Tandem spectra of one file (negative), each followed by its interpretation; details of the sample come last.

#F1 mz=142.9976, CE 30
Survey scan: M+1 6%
53.002 | 11% C3HO-
59.013 | 2% C2H3O2-
71.013 | 30% C3H3O2-
80.996 | 3% C4HO2-
87.007 | 4% C3H3O3-
96.992 | 3% C4HO3-
112.987 | 16% C4HO4-
124.987 | 31%
140.982 | 8%
142.998 | 100% C5H3O5- precursor
Interpretation: Composition C5H3O5-; not identified further. (p = 1.00). RT 5.6 min.

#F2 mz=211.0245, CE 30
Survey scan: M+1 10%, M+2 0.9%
108.021 | 28% C6H4O2-•
123.044 | 20% C7H7O2-
151.014 | 4%
152.011 | 100% C7H4O4-•
167.034 | 24% C8H7O4-
196.001 | 12%
211.024 | 82% C9H7O6- precursor
Interpretation: Likely formula C9H8O6 ([M-H]-, ion C9H7O6-). Class: Benzene and substituted derivatives. (p = 1.00). RT 5.6 min.
Possible structures for C9H8O6 [M-H]- (probability): 0.25 5-Carboxyvanillic acid, COc1cc(C(=O)O)cc(C(=O)O)c1O | 0.75 not listed

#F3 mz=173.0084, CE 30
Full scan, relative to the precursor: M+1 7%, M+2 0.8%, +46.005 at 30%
55.018 | 4% C3H3O-
59.013 | 9% C2H3O2- acetate or sugar cross-ring ion
71.013 | 80% C3H3O2-
73.028 | 5% C3H5O2-
83.013 | 10% C4H3O2-
99.008 | 38% C4H3O3-
111.008 | 6% C5H3O3-
112.987 | 81% C4HO4-
115.003 | 5% C4H3O4-
124.987 | 15%
142.998 | 100% C5H3O5-
173.009 | 17% C6H5O6- precursor
Interpretation: [M-H]- of Dehydroascorbic acid (C6H6O6); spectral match. C1(=O)C(=O)C(=O)OC1C(O)CO Stereochemistry is not determined. Belongs to Lactones. RT 5.6 min.

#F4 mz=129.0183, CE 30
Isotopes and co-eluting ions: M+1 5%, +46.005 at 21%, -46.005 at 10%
57.033 | 70% C3H5O-
58.046 | 8%
67.018 | 100% C4H3O-
83.013 | 8% C4H3O2-
85.028 | 76% C4H5O2-
101.023 | 16% C4H5O3-
129.019 | 64% C5H5O4- precursor
Interpretation: Composition C5H5O4-; not identified further. (p = 1.00). RT 5.5 min.

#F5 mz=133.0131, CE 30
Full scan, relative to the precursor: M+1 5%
71.013 | 59% C3H3O2-
72.992 | 12% C2HO3-
89.023 | 8% C3H5O3-
115.003 | 100% C4H3O4-
133.013 | 27% C4H5O5- precursor
Interpretation: Composition C4H5O5-; not identified further. (p = 0.92). RT 5.5 min.

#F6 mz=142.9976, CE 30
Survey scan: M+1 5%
53.002 | 10% C3HO-
59.012 | 3% C2H3O2-
71.013 | 29% C3H3O2-
87.007 | 4% C3H3O3-
96.992 | 4% C4HO3-
112.987 | 17% C4HO4-
124.987 | 36%
140.982 | 7%
142.998 | 100% C5H3O5- precursor
Interpretation: Composition C5H3O5-; not identified further. (p = 1.00). RT 5.5 min.

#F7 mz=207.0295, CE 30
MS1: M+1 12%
119.049 | 100% C8H7O-
135.044 | 14% C8H7O2-
163.039 | 14% C9H7O3-
207.030 | 37% C10H7O5- precursor
Interpretation: Likely formula C10H8O5 ([M-H]-, ion C10H7O5-). (p = 0.99). RT 5.5 min.

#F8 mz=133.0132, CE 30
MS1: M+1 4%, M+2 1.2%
71.013 | 59% C3H3O2-
72.992 | 11% C2HO3-
89.023 | 11% C3H5O3-
115.003 | 100% C4H3O4-
133.013 | 28% C4H5O5- precursor
Interpretation: Composition C4H5O5-; not identified further. (p = 0.92). RT 5.6 min.

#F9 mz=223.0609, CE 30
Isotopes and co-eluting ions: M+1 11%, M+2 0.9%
147.044 | 5% C9H7O2-
149.023 | 63% C8H5O3-
164.047 | 100% C9H8O3-•
208.037 | 4%
223.061 | 18% C11H11O5- precursor
Interpretation: Composition C11H11O5-; not identified further. Class: Cinnamic acids and derivatives. (p = 1.00). RT 5.6 min.

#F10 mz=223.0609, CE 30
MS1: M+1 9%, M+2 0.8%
147.044 | 5% C9H7O2-
149.023 | 59% C8H5O3-
164.047 | 100% C9H8O3-•
208.037 | 4%
223.061 | 19% C11H11O5- precursor
Interpretation: Composition C11H11O5-; not identified further. Class: Cinnamic acids and derivatives. (p = 1.00). RT 5.5 min.

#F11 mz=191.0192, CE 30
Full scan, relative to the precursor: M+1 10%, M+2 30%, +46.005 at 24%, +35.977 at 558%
57.033 | 33% C3H5O-
59.013 | 29% C2H3O2-
71.013 | 46% C3H3O2-
83.013 | 15% C4H3O2-
85.028 | 93% C4H5O2-
87.008 | 50% C3H3O3-
99.008 | 34% C4H3O3-
102.948 | 54%
111.008 | 92% C5H3O3-
112.987 | 100% C4HO4-
129.018 | 37% C5H5O4-
146.938 | 18%
147.029 | 25% C5H7O5-
191.019 | 24% C6H7O7- precursor
Interpretation: Composition C6H7O7-; not identified further. (p = 0.96). RT 5.6 min.

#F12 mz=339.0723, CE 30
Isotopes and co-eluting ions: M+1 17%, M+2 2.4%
71.013 | 13% C3H3O2-
115.003 | 26% C4H3O4-
133.013 | 100% C4H5O5-
149.023 | 18% C8H5O3-
164.047 | 75% C9H8O3-•
179.071 | 6% C10H11O3-
223.061 | 76%
Interpretation: Composition C15H15O9-; not identified further. Class: Cinnamic acids and derivatives. (p = 1.00). RT 5.5 min.

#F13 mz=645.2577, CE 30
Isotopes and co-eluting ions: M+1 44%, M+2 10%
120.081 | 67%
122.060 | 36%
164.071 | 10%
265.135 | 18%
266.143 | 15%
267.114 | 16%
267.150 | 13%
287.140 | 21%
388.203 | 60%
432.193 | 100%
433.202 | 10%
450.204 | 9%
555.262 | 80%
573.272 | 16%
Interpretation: Unknown. RT 5.5 min.

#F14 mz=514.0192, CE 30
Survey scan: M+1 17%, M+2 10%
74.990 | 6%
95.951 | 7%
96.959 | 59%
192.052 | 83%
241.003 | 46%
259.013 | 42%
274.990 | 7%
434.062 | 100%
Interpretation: Unknown. RT 5.5 min.

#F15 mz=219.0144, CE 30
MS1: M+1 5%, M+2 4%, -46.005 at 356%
57.033 | 38% C3H5O-
71.013 | 45% C3H3O2-
73.028 | 9% C3H5O2-
83.012 | 15% C4H3O2-
85.028 | 19% C4H5O2-
99.008 | 100% C4H3O3-
111.008 | 64% C5H3O3-
112.987 | 18% C4HO4-
129.018 | 94% C5H5O4-
192.033 | 13%
214.836 | 55%
Interpretation: Composition C7H7O8-; not identified further. (p = 0.99). RT 5.6 min.

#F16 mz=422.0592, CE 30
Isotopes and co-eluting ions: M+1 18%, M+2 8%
74.990 | 31%
79.956 | 11%
95.951 | 36%
96.959 | 100% HO4S-
180.048 | 5%
259.013 | 5%
422.059 | 58% C15H20NO9S2- precursor
Interpretation: Level 3: C15H21NO9S2 | [M-H]- | Gluconasturtiin or isomer | O=S(=O)(O)ON=C(CCc1ccccc1)SC1OC(CO)C(O)C(O)C1O. Class: Organic oxygen compounds > Organooxygen compounds. RT 5.5 min.

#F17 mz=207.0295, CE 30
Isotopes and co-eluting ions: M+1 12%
119.049 | 100% C8H7O-
135.044 | 15% C8H7O2-
163.039 | 14% C9H7O3-
207.030 | 30% C10H7O5- precursor
Interpretation: Likely formula C10H8O5 ([M-H]-, ion C10H7O5-). (p = 0.99). RT 5.6 min.

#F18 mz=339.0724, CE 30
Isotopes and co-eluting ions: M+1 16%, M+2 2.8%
71.013 | 12% C3H3O2-
115.003 | 23% C4H3O4-
133.013 | 100% C4H5O5-
149.024 | 13% C8H5O3-
164.047 | 64% C9H8O3-•
179.071 | 6% C10H11O3-
223.061 | 90%
Interpretation: Composition C15H15O9-; not identified further. Class: Cinnamic acids and derivatives. (p = 1.00). RT 5.6 min.

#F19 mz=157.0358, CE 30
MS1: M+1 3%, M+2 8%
71.024 | 9% C2H3N2O-
97.003 | 100% C3HN2O2-
114.030 | 85% C3H4N3O2-
140.009 | 4% C4H2N3O3-
157.036 | 11% C4H5N4O3- precursor
Interpretation: [M-H]- of Allantoin (C4H6N4O3); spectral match. N=C(O)NC1N=C(O)N=C1O The isomer allantonin (NC(=O)Nc1[nH]c(=O)[nH]c1O) fits about as well. RT 5.5 min.

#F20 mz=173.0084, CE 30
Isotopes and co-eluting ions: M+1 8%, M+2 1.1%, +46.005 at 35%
55.018 | 4% C3H3O-
57.033 | 4% C3H5O-
59.013 | 8% C2H3O2- acetate or sugar cross-ring ion
71.013 | 83% C3H3O2-
73.028 | 6% C3H5O2-
83.013 | 12% C4H3O2-
99.008 | 39% C4H3O3-
111.008 | 6% C5H3O3-
112.987 | 87% C4HO4-
115.002 | 5% C4H3O4-
124.987 | 13%
142.998 | 100% C5H3O5-
173.009 | 15% C6H5O6- precursor
Interpretation: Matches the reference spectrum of Dehydroascorbic acid. Formula C6H6O6, ion [M-H]-, structure O=C1OC(C(O)CO)C(=O)C1=O. No standard was run, so an isomer is possible. RT 5.5 min.

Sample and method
Organism: Arabidopsis thaliana
Mass spectrometer: Thermo Q Exactive HF hybrid Orbitrap
Material: plant tissue
Method: HILIC amide, negative mode
Title: Arabidopsis Nit1 knockout metabolomics
